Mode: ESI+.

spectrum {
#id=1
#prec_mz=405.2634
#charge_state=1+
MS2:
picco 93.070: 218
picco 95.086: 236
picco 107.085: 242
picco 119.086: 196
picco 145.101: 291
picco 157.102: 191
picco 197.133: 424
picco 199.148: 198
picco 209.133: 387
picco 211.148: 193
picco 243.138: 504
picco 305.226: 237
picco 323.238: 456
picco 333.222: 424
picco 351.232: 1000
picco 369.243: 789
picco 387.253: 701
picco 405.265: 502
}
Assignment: Peaks explained: 387.253 C24H35O4+, 369.243 C24H33O3+, 351.232 C24H31O2+, 323.238 C23H31O+, 243.138 C16H19O2+, 197.133 C15H17+. Composition C24H37O5+; not identified further. Class: Steroids and steroid derivatives. (p = 1.00). Retention time: 240 s.

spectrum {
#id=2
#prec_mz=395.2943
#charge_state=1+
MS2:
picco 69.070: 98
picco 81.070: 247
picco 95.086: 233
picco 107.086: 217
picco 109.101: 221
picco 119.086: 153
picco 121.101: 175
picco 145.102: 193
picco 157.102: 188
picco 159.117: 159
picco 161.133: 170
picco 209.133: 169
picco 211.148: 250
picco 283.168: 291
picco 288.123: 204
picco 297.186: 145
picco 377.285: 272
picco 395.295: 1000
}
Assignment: Peaks explained: 377.285 C27H37O+, 283.168 C19H23O2+, 211.148 C16H19+, 81.070 C6H9+. Composition C27H39O2+; not identified further. Class: Steroids and steroid derivatives. (p = 1.00). Retention time: 250 s.
Structure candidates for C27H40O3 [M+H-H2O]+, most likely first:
Calcipotriol, C=C1C(=CC=C2CCCC3(C)C2CCC3C(C)C=CC(O)C2CC2)CC(O)CC1O (0.18)
none of these (0.82)

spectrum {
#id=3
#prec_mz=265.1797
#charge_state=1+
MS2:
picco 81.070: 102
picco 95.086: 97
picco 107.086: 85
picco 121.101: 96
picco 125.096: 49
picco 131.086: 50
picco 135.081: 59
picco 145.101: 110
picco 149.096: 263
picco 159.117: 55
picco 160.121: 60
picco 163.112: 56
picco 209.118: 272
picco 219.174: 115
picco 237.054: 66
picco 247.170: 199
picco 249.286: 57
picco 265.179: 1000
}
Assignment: Fragments: 247.170 C16H23O2+, 219.174 C15H23O+, 209.118 C12H17O3+, 149.096 C10H13O+, 145.101 C11H13+, 81.070 C6H9+. Composition C16H25O3+; not identified further. (p = 0.99). Retention time: 237 s.

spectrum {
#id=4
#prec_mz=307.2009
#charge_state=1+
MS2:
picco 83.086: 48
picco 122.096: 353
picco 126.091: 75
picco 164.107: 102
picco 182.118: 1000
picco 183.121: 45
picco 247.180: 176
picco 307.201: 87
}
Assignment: Peaks explained: 247.180 C15H23N2O+, 182.118 C10H16NO2+, 164.107 C10H14NO+, 126.091 C7H12NO+, 122.096 C8H12N+, 83.086 C6H11+. Ion formula probably C17H27N2O3+. (p = 0.51). Retention time: 246 s.

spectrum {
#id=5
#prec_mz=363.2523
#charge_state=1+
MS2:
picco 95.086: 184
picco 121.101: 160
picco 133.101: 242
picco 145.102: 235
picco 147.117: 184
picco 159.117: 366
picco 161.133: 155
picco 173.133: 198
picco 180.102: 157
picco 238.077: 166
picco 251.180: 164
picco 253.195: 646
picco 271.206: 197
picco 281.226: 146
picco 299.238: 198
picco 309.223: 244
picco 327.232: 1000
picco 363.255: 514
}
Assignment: Ion C22H35O4+, likely [M+H]+ of C22H34O4; structure open. Class: Steroids and steroid derivatives. (p = 0.83). Retention time: 245 s.
Structure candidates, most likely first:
Dinorhyocholic acid, CC(C(=O)O)C1CCC2C3C(O)C(O)C4CC(O)CCC4(C)C3CCC12C as [M+H-H2O]+ (0.12)
CC1C(=O)OC2CC3C4CCC5CC(O)C(O)CC5(C)C4CCC3(C)C21 as [M+H]+ (0.09)
CC(C(=O)O)C1CCC2C3CCC4CC(O)CCC4(C)C3C(=O)CC12C as [M+H]+ (0.08)
Dinoravicholic acid, CC(C(=O)O)C1C(O)CC2C3C(O)CC4CC(O)CCC4(C)C3CCC21C as [M+H-H2O]+ (0.07)
none of these (0.64)

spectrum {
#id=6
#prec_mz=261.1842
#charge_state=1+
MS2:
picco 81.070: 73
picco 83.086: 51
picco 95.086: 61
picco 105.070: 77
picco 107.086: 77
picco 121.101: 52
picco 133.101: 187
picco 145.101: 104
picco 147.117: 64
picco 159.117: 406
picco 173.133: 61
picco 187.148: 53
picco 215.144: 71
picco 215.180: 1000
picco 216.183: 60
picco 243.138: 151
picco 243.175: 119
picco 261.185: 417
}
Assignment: Peaks explained: 215.180 C16H23+, 159.117 C12H15+. Composition C17H25O2+; not identified further. (p = 1.00). Retention time: 246 s.

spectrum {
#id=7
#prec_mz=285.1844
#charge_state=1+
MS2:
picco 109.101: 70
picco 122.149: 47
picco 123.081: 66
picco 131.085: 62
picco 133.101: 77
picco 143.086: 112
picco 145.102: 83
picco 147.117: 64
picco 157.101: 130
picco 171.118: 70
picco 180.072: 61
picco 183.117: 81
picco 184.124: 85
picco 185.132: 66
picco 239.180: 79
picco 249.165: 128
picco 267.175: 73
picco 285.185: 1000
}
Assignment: Composition C19H25O2+; not identified further. (p = 0.99). Retention time: 242 s.

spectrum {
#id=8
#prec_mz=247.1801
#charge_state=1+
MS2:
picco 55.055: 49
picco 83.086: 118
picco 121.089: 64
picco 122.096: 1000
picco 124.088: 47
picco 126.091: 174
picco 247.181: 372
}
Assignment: Main product ions: 126.091 C7H12NO+, 122.096 C8H12N+, 83.086 C6H11+, 55.055 C4H7+. Composition C15H23N2O+; not identified further. (p = 0.98). Retention time: 247 s.

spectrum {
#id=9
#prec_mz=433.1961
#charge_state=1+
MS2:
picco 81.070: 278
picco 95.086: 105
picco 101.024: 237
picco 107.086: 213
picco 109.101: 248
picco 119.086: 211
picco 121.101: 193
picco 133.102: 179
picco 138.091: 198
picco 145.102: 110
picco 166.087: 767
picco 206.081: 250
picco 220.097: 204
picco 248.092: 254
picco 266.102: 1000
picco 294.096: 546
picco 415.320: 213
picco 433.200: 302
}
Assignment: Main product ions: 266.102 C13H16NO5+, 166.087 C9H12NO2+. Composition C22H29N2O7+; not identified further. (p = 0.92). Retention time: 243 s.

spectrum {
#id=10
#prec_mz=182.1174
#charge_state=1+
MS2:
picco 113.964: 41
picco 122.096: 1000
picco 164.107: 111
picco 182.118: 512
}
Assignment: Main product ions: 164.107 C10H14NO+, 122.096 C8H12N+. Composition C10H16NO2+; not identified further. (p = 1.00) Co-elutes with scan 4, which gives this ion as a fragment: possibly formed in the source. Retention time: 246 s.

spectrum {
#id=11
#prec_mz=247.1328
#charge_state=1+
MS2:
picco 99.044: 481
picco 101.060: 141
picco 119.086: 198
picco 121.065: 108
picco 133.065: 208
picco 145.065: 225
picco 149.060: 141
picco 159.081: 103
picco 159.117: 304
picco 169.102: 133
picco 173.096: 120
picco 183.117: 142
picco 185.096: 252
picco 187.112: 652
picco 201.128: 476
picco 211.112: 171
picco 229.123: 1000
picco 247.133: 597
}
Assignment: Fragments: 229.123 C15H17O2+, 201.128 C14H17O+, 187.112 C13H15O+, 185.096 C13H13O+, 159.117 C12H15+, 99.044 C5H7O2+. Composition C15H19O3+; not identified further. (p = 1.00). Retention time: 240 s.

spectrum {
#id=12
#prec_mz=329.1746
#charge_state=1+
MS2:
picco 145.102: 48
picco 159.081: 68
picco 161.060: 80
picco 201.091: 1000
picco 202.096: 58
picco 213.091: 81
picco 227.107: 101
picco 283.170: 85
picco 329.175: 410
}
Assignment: Peaks explained: 227.107 C15H15O2+, 201.091 C13H13O2+. Level 3: related to the [M+H]+ ion of 1,4a-dimethyl-9-oxo-7-propan-2-yl-3,4,10,10a-tetrahydro-2H-phenanthrene-1-carboxylic acid, CC(C)c1ccc2c(c1)C(=O)CC1C(C)(C(=O)O)CCCC21C, with +O -H2 (+13.9793 Da). Ion C20H25O4+, neutral C20H24O4. Most simply CH2 oxidized to a carbonyl, position undetermined. The formula is firmer than the structure. Retention time: 238 s.

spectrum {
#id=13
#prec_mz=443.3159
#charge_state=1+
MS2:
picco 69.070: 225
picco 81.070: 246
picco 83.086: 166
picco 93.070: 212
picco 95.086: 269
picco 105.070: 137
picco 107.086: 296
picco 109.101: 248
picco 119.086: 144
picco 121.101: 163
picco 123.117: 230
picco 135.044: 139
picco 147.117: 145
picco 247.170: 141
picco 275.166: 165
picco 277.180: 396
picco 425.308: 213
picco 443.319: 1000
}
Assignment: Main product ions: 277.180 C17H25O3+, 107.086 C8H11+, 95.086 C7H11+. Composition C28H43O4+; not identified further. (p = 0.99). Retention time: 240 s.

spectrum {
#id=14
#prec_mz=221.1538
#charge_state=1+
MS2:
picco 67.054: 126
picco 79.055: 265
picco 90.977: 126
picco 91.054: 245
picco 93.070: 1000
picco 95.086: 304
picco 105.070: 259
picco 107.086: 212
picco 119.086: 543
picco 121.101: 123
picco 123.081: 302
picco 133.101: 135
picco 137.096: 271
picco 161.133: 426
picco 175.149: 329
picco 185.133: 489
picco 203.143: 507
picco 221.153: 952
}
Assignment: Assigned ions: 203.143 C14H19O+, 119.086 C9H11+, 93.070 C7H9+. Composition C14H21O2+; not identified further. (p = 1.00). Retention time: 238 s.

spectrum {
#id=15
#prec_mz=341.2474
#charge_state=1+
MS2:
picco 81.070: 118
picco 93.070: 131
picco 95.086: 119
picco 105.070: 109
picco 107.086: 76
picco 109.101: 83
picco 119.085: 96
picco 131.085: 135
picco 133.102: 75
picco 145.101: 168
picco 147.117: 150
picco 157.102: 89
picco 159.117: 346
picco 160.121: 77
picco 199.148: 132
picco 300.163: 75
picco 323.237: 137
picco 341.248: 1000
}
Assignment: Assigned ions: 159.117 C12H15+, 147.117 C11H15+, 145.101 C11H13+. Composition C23H33O2+; not identified further. Class: Steroids and steroid derivatives. (p = 0.98). Retention time: 247 s.

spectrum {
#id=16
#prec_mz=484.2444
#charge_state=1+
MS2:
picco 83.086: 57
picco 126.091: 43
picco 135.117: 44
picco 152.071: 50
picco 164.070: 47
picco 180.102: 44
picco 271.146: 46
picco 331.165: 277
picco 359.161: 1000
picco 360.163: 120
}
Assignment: Peaks explained: 359.161 C19H23N2O5+, 331.165 C18H23N2O4+, 152.071 C8H10NO2+, 83.086 C6H11+. Composition C26H34N3O6+; not identified further. Class: Tetrapyrroles and derivatives. (p = 0.98). Retention time: 245 s.

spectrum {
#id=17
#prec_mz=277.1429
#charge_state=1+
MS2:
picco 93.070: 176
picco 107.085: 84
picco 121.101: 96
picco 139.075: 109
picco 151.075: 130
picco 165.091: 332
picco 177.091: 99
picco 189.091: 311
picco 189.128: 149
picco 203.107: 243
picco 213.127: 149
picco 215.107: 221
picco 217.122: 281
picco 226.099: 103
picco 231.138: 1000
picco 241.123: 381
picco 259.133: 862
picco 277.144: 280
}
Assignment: Main product ions: 259.133 C16H19O3+, 241.123 C16H17O2+, 231.138 C15H19O2+, 165.091 C10H13O2+. Composition C16H21O4+; not identified further. (p = 1.00). Retention time: 249 s.

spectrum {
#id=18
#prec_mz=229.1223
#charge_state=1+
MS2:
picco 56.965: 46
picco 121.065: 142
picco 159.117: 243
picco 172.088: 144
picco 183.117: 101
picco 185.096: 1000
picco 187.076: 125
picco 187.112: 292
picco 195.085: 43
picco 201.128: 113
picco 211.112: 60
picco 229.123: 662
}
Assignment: Fragments: 187.112 C13H15O+, 185.096 C13H13O+. Composition C15H17O2+; not identified further. (p = 1.00). Retention time: 248 s.

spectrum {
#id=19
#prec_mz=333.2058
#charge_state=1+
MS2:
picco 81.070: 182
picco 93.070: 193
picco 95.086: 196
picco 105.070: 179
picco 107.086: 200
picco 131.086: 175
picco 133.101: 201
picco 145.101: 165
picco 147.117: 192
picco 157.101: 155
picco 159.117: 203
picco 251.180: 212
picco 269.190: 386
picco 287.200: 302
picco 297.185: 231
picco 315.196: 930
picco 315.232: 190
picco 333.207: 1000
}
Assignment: Fragment formulas: 315.196 C20H27O3+, 297.185 C20H25O2+, 287.200 C19H27O2+, 269.190 C19H25O+. Composition C20H29O4+; not identified further. (p = 1.00). Retention time: 238 s.

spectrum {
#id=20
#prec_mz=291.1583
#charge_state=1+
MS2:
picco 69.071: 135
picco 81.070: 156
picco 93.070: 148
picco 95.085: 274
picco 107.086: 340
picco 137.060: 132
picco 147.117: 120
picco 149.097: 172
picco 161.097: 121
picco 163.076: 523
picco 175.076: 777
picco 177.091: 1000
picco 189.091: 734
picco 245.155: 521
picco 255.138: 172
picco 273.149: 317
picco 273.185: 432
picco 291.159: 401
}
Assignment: Composition C17H23O4+; not identified further. (p = 0.98). Retention time: 250 s.

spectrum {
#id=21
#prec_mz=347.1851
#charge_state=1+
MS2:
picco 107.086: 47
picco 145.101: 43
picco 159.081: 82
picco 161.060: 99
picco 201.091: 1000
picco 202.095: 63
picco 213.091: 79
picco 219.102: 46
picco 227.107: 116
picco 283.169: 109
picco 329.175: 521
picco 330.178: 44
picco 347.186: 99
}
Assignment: Main product ions: 329.175 C20H25O4+, 283.169 C19H23O2+, 227.107 C15H15O2+, 201.091 C13H13O2+. Composition C20H27O5+; not identified further. Class: Prenol lipids. (p = 1.00). Retention time: 237 s.

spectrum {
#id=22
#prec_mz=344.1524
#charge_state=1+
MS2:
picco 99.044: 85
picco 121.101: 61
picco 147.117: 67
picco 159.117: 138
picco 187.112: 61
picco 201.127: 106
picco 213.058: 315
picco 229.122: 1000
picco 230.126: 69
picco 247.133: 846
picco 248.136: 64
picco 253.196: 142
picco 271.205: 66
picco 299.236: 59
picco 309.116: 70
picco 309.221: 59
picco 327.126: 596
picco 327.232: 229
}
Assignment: Fragment formulas: 327.126 C16H23O5S+, 247.133 C15H19O3+, 229.122 C15H17O2+, 213.058 C10H13O3S+. Ion C16H26NO5S+, likely [M+NH4]+ of C16H22O5S; structure open. (p = 0.96). Retention time: 249 s.

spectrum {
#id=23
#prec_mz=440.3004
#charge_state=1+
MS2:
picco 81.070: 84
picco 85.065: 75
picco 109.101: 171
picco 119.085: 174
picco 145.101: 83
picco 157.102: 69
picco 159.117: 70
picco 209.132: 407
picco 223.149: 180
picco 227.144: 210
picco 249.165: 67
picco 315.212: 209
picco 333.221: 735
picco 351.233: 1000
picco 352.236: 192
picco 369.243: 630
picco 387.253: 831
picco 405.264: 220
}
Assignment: Assigned ions: 387.253 C24H35O4+, 369.243 C24H33O3+, 351.233 C24H31O2+, 209.132 C16H17+. Ion C24H42NO6+, likely [M+NH4]+ of C24H38O6; structure open. Class: Steroids and steroid derivatives. (p = 0.96). Retention time: 243 s.
Structure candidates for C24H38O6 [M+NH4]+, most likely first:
CC(CCC(=O)O)C1CCC2C3C(=O)C(O)C4CC(O)CCC4(C)C3CC(O)C12C (0.15)
CC(CCC(=O)O)C1CCC2C3C(O)CC4CC(=O)C(O)CC4(C)C3CC(O)C12C (0.03)
none of these (0.82)

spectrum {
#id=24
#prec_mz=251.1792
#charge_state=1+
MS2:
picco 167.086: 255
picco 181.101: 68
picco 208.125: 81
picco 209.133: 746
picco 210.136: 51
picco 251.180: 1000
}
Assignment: Fragments: 209.133 C16H17+, 181.101 C14H13+, 167.086 C13H11+. Composition C19H23+; not identified further. (p = 1.00). Retention time: 247 s.

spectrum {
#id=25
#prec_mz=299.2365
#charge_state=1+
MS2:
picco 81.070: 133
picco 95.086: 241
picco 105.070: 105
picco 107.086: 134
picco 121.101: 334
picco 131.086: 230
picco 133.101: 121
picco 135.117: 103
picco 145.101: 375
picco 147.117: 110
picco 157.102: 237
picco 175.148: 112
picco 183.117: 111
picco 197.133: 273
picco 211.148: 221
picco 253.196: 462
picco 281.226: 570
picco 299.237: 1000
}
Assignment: Main product ions: 281.226 C21H29+, 253.196 C19H25+, 145.101 C11H13+, 121.101 C9H13+. Composition C21H31O+; not identified further. (p = 1.00). Retention time: 241 s.

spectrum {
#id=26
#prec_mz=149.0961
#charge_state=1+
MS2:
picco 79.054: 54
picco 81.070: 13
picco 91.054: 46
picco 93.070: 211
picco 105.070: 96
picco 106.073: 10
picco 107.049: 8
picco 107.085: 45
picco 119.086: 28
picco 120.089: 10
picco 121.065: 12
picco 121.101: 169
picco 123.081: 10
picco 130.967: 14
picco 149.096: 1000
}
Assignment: Peaks explained: 121.101 C9H13+, 105.070 C8H9+, 93.070 C7H9+, 79.054 C6H7+. Composition C10H13O+; not identified further. (p = 1.00). Retention time: 243 s.

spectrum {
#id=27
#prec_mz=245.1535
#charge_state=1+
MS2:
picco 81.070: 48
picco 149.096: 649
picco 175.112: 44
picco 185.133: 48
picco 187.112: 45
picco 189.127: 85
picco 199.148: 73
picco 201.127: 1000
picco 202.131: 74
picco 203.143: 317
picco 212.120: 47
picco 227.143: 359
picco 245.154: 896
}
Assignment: Fragments: 227.143 C16H19O+, 203.143 C14H19O+, 201.127 C14H17O+, 149.096 C10H13O+. Composition C16H21O2+; not identified further. Class: Benzopyrans. (p = 1.00). Retention time: 242 s.

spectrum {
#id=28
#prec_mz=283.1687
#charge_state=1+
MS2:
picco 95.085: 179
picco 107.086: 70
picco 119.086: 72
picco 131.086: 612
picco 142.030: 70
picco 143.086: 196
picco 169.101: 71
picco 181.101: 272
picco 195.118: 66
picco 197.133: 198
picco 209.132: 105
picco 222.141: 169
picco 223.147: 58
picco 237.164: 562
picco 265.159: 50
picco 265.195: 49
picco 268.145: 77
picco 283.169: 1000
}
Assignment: Assigned ions: 237.164 C18H21+, 197.133 C15H17+, 181.101 C14H13+, 143.086 C11H11+, 131.086 C10H11+, 95.085 C7H11+. Composition C19H23O2+; not identified further. (p = 0.99). Retention time: 251 s.

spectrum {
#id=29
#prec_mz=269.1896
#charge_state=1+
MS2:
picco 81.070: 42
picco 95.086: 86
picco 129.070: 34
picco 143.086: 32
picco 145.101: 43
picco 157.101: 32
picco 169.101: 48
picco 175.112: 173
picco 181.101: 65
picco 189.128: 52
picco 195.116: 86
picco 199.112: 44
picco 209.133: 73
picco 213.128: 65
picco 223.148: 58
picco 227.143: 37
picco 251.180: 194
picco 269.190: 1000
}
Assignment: Peaks explained: 251.180 C19H23+, 213.128 C15H17O+, 209.133 C16H17+, 195.116 C15H15+, 175.112 C12H15O+, 95.086 C7H11+. Composition C19H25O+; not identified further. (p = 1.00). Retention time: 237 s.

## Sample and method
Organism: Rattus norvegicus
Instrument: Q Exactive
Preparation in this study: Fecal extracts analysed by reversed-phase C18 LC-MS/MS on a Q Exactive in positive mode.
Run details: material: feces; treatment: control diet; setting: normal light-dark cycle
Data set: ONR Primary - Rat - fecal
Keywords: ONR, Stool, metabolomics, sleep, GNPS
